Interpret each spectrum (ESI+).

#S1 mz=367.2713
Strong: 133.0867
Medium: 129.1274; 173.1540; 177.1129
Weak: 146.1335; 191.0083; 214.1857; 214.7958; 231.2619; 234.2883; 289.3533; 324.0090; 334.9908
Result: Ion formula C18H39O7+; adduct and structure open. This ion alone may not settle the call. Estimated probability 0.92. Elutes at 3.6 min.

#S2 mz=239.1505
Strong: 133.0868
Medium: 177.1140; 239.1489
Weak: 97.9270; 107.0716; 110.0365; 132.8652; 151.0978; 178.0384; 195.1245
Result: pentaethylene glycol, OCCOCCOCCOCCOCCO; C10H22O6, [M+H]+. No standard was run. Estimated probability 0.93. Elutes at 2.4 min.
Ranked candidates for C10H22O6 [M+H]+: pentaethylene glycol, OCCOCCOCCOCCOCCO (0.93); not listed (0.07)

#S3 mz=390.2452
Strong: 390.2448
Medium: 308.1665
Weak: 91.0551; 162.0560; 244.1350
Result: Ion formula C26H32NO2+; adduct and structure open. Estimated probability 0.92. Elutes at 3.5 min.

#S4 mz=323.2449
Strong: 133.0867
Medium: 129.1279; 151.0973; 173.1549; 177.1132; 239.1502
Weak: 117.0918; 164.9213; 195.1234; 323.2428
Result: Ion C16H35O6+, likely [M+H]+ of C16H34O6; structure open. Likely class: Organooxygen compounds. Estimated probability 0.99. Elutes at 3.7 min.
Ranked candidates for C16H34O6 [M+H]+: 2-[2-[2-[2-(2-hexoxyethoxy)ethoxy]ethoxy]ethoxy]ethanol, CCCCCCOCCOCCOCCOCCOCCO (0.30); CCC(C)CCOCCOCCOCCOCCOCCO (0.20); CC(C)CCCOCCOCCOCCOCCOCCO (0.06); not listed (0.44)

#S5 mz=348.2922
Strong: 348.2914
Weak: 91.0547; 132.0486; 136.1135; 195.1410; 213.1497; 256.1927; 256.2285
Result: Ion C22H38NO2+, likely [M]+ of C22H38NO2; structure open. Estimated probability 0.90. Elutes at 2.6 min.
Ranked candidates for C22H38NO2 [M]+: C[N+](C)(CCCCCCCCCCCCC(=O)O)Cc1ccccc1 (in silico) (0.15); Benzyl-(1-methoxycarbonyl-undecyl)-dimethyl-ammonium, CCCCCCCCCCC(C(=O)OC)[N+](C)(C)Cc1ccccc1 (0.09); not listed (0.76)

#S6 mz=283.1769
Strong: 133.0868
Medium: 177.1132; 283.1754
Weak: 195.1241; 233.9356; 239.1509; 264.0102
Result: Hexaethylene glycol, OCCOCCOCCOCCOCCOCCO; C12H26O7, [M+H]+. No standard was run. Likely class: Organooxygen compounds. Estimated probability 0.96. Elutes at 2.4 min.
Ranked candidates for C12H26O7 [M+H]+: Hexaethylene glycol, OCCOCCOCCOCCOCCOCCO (0.96); not listed (0.04)

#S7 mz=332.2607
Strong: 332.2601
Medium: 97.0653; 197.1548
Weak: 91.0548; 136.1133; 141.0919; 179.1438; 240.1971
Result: Ion formula C21H34NO2+; adduct and structure open. Estimated probability 0.98. Elutes at 3.2 min.

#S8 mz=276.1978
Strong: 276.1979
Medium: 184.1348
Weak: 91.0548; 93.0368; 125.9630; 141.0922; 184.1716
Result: Peaks explained: 184.1716 C11H22NO+, 184.1348 C10H18NO2+, 91.0548 C7H7+. Ion formula C17H26NO2+; adduct and structure open. Likely class: Benzene and substituted derivatives. Estimated probability 0.99. Elutes at 2.8 min.

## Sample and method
Source: Homo sapiens
MS platform: LTQ Orbitrap Velos
Strain: HEK293T
Treatment: viral protein S plasmid
Time: 48 h
Material: cells
Data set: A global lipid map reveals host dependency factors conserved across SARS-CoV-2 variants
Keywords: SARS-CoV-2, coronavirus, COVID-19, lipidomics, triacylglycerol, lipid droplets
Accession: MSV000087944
